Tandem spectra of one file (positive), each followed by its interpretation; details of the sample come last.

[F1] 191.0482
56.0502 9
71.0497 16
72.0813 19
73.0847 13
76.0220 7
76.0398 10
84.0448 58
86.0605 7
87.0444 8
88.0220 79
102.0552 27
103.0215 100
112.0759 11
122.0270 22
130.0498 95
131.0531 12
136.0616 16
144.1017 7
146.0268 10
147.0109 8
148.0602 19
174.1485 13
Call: Fragments: 130.0498 C5H8NO3+, 103.0215 C4H7OS+, 88.0220 C3H6NS+. Likely formula C6H10N2O3S ([M+H]+, ion C6H11N2O3S+). Likely class: Carboxylic acids and derivatives. Estimated probability 0.77. Eluted at 0.3 min.
Chance of each structure for C6H10N2O3S [M+H]+: 0.11 2-[[(4R)-1,3-thiazolidine-4-carbonyl]amino]acetic acid, O=C(O)CNC(=O)C1CSCN1 (in silico); 0.89 other

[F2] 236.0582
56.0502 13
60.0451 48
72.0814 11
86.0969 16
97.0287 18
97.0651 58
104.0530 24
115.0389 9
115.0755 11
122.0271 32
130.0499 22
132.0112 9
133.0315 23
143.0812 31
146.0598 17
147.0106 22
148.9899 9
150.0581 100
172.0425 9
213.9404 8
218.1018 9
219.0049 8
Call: Fragments: 150.0581 C5H12NO2S+, 133.0315 C5H9O2S+, 122.0271 C3H8NO2S+, 104.0530 C4H10NS+, 97.0651 C6H9O+, 60.0451 C2H6NO+. Likely formula C8H13NO5S ([M+H]+, ion C8H14NO5S+). Likely class: Carboxylic acids and derivatives. Estimated probability 0.97. Eluted at 0.3 min.

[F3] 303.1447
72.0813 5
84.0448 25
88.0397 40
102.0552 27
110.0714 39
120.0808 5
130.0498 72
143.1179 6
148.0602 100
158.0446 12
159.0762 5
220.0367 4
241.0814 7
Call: Fragment formulas: 143.1179 C7H15N2O+, 130.0498 C5H8NO3+, 110.0714 C5H8N3+, 102.0552 C4H8NO2+, 88.0397 C3H6NO2+, 84.0448 C4H6NO+. Likely formula C15H18N4O3 ([M+H]+, ion C15H19N4O3+). Likely class: Carboxylic acids and derivatives. Estimated probability 0.96. Eluted at 0.4 min.
Chance of each structure for C15H18N4O3 [M+H]+: 0.32 Histidinyl-Phenylalanine, NC(Cc1cnc[nH]1)C(=O)NC(Cc1ccccc1)C(=O)O; 0.04 Phe-his, NC(Cc1ccccc1)C(=O)NC(Cc1cnc[nH]1)C(=O)O; 0.64 other

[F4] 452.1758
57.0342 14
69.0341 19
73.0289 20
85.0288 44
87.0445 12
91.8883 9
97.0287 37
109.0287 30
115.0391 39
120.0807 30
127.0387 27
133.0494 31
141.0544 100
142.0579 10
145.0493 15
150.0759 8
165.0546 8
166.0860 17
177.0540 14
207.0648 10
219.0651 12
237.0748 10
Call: Peaks explained: 141.0544 C7H9O3+, 115.0391 C5H7O3+, 97.0287 C5H5O2+, 85.0288 C4H5O2+. Composition C18H30NO12+; not identified further. Estimated probability 0.99. Eluted at 0.5 min.

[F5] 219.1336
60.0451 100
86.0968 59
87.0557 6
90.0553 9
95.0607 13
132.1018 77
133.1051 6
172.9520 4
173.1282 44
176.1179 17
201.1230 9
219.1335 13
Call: Fragment formulas: 132.1018 C6H14NO2+, 86.0968 C5H12N+, 60.0451 C2H6NO+. Putatively Serylleucine (C9H18N2O4, [M+H]+): CC(C)CC(NC(=O)C(N)CO)C(=O)O Regioisomers cannot be ruled out by MS2. Class: Organic acids and derivatives / Carboxylic acids and derivatives. Eluted at 0.6 min.

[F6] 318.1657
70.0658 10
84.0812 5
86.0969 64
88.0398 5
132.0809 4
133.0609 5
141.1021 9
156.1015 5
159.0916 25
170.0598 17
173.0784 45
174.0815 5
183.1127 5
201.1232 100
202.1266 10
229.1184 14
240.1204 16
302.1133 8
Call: Main product ions: 201.1232 C9H17N2O3+, 170.0598 C11H8NO+, 159.0916 C10H11N2+, 86.0969 C5H12N+. Likely formula C13H23N3O6 ([M+H]+, ion C13H24N3O6+). Likely class: Polypeptides. Estimated probability 0.98. Eluted at 0.6 min.
Chance of each structure for C13H23N3O6 [M+H]+: 0.30 Asp-Ile-Ala, CCC(C)C(NC(=O)C(N)CC(=O)O)C(=O)NC(C)C(=O)O; 0.04 Ile-Asp-Ala, CCC(C)C(N)C(=O)NC(CC(=O)O)C(=O)NC(C)C(=O)O; 0.66 other

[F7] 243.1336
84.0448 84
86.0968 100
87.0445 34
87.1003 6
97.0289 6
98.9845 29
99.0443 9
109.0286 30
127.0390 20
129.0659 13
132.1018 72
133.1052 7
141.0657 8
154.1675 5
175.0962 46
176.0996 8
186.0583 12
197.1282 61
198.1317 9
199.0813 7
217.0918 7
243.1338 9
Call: Fragment formulas: 132.1018 C6H14NO2+, 86.0968 C5H12N+, 84.0448 C4H6NO+. Composition C11H19N2O4+; not identified further. Likely class: Carboxylic acids and derivatives. Estimated probability 1.00. Eluted at 0.7 min.

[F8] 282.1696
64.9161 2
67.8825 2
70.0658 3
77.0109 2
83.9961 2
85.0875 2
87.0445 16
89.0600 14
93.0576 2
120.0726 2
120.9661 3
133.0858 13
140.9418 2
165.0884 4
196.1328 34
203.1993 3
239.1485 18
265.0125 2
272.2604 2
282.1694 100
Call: Composition C15H24NO4+; not identified further. Estimated probability 1.00. Eluted at 0.9 min.

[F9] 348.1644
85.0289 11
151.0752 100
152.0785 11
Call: Assigned ions: 151.0752 C9H11O2+, 85.0289 C4H5O2+. Formula C15H22O8, ion [M+NH4]+. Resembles Homovanillyl alcohol 4-O-glucoside (COc1cc(CCO)ccc1OC1OC(CO)C(O)C(O)C1O) but not peak for peak; possibly an isomer. Belongs to Organooxygen compounds. Eluted at 1.1 min.

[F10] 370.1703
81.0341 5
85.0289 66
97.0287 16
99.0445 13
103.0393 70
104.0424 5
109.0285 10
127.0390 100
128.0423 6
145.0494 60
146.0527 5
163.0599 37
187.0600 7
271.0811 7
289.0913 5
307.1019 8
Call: Fragments: 145.0494 C6H9O4+, 127.0390 C6H7O3+, 103.0393 C4H7O3+, 85.0289 C4H5O2+. Likely formula C14H24O10 ([M+NH4]+, ion C14H28NO10+). Likely class: Saccharolipids. Estimated probability 1.00. Eluted at 1.2 min.
Chance of each structure for C14H24O10 [M+NH4]+: 0.23 CCOC1OC(COC(=O)CC(C)(O)CC(=O)O)C(O)C(O)C1O; 0.07 CCOC1OC(CO)C(OC(=O)CC(C)(O)CC(=O)O)C(O)C1O; 0.70 other

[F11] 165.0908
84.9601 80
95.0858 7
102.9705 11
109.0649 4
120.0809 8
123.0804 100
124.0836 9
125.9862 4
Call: Fragments: 123.0804 C8H11O+, 95.0858 C7H11+. Composition C10H13O2+; not identified further. Estimated probability 0.96. Eluted at 1.3 min.

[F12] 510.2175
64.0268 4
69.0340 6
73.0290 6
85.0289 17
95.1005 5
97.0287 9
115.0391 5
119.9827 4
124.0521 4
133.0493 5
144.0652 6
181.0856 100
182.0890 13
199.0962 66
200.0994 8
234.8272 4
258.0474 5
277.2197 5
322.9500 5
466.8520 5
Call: Assigned ions: 199.0962 C10H15O4+, 181.0856 C10H13O3+, 85.0289 C4H5O2+. Likely formula C21H32O13 ([M+NH4]+, ion C21H36NO13+). Estimated probability 0.92. Eluted at 1.4 min.

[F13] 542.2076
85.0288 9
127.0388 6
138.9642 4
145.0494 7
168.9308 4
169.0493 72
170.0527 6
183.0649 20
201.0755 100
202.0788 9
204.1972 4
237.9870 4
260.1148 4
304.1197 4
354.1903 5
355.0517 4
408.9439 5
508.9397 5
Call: Fragment formulas: 201.0755 C9H13O5+, 183.0649 C9H11O4+, 169.0493 C8H9O4+, 85.0288 C4H5O2+. Likely formula C21H32O15 ([M+NH4]+, ion C21H36NO15+). Likely class: Organooxygen compounds. Estimated probability 0.96. Eluted at 1.9 min.
Chance of each structure for C21H32O15 [M+NH4]+: 0.13 COc1cc(OC2OC(CO)C(O)C(O)C2O)c(OC)c(OC)c1OC1OC(CO)C(O)C(O)C1O (in silico); 0.03 COc1cc(OC)c(OC2OC(CO)C(O)C(O)C2O)c(OC)c1OC1OC(CO)C(O)C(O)C1O (in silico); 0.84 other

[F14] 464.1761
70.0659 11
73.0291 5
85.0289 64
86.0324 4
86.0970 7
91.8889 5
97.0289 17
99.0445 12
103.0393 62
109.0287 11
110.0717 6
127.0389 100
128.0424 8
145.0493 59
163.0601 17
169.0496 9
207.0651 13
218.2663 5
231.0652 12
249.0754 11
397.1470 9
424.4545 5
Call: Fragments: 145.0493 C6H9O4+, 127.0389 C6H7O3+, 103.0393 C4H7O3+, 85.0289 C4H5O2+. Likely formula C19H26O12 ([M+NH4]+, ion C19H30NO12+). Estimated probability 0.95. Eluted at 2.2 min.
Chance of each structure for C19H26O12 [M+NH4]+: 0.13 COc1cc(OC2OC(COC(=O)CC(C)(O)CC(=O)O)C(O)C(O)C2O)ccc1O; 0.87 other

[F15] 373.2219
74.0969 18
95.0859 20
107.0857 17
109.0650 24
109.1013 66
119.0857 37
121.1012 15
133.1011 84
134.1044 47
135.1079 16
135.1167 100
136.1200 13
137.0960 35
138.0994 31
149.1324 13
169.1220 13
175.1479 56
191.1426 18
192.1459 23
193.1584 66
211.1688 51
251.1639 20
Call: Main product ions: 211.1688 C13H23O2+, 193.1584 C13H21O+, 175.1479 C13H19+, 135.1167 C10H15+, 133.1011 C10H13+, 109.1013 C8H13+. Likely formula C19H32O7 ([M+H]+, ion C19H33O7+). Likely class: Fatty Acyls. Estimated probability 0.94. Eluted at 2.9 min.

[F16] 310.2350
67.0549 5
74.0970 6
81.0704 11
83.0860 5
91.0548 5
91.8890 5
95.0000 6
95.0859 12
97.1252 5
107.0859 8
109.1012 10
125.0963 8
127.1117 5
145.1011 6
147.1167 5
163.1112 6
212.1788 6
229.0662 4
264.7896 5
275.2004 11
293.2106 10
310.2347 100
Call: Composition C16H33NNaO3+; not identified further. This ion alone may not settle the call. Estimated probability 0.96. Eluted at 4.0 min.

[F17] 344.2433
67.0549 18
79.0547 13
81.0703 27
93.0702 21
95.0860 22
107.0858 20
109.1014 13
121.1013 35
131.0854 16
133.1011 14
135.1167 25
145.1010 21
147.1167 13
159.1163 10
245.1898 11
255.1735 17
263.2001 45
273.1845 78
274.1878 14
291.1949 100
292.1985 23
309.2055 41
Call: Fragment formulas: 309.2055 C18H29O4+, 291.1949 C18H27O3+, 273.1845 C18H25O2+, 263.2001 C17H27O2+. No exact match. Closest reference: alprostadil, CCCCCC(O)C=CC1C(O)CC(=O)C1CCCCCCC(=O)O ([M+NH4]+ 372.2744), shifted by -28.0313 (-C2H4). Ion C18H34NO5+, neutral C18H30O5. Treat the relationship as a lead only. Eluted at 4.4 min.

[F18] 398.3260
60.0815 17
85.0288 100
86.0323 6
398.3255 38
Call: Composition C23H44NO4+; not identified further. Likely class: Fatty Acyls. Estimated probability 1.00. Eluted at 5.1 min.

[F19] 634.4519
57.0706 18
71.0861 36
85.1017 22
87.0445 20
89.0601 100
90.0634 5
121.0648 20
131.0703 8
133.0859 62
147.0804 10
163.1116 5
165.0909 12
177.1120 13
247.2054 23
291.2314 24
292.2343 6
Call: Peaks explained: 133.0859 C6H13O3+, 89.0601 C4H9O2+. Nonoxynol-9, C33H60O10, [M+NH4]+, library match (level 2). SMILES CCCCCCCCCc1ccc(OCCOCCOCCOCCOCCOCCOCCOCCOCCO)cc1. Class: Phenol ethers. Eluted at 5.8 min.

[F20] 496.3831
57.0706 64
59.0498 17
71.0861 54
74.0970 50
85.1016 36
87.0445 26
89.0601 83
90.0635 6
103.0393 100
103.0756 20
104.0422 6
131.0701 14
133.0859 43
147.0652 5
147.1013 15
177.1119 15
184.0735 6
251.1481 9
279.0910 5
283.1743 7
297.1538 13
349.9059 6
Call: Fragment formulas: 103.0393 C4H7O3+, 89.0601 C4H9O2+, 57.0706 C4H9+. Composition C25H54NO8+; not identified further. Likely class: Carboxylic acids and derivatives. Estimated probability 0.93. Eluted at 6.1 min.

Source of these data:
Source: Homo sapiens
MS platform: Q Exactive
Study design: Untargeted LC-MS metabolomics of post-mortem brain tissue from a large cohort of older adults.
Material: brain tissue
Dataset: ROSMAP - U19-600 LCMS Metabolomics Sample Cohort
Keywords: brain
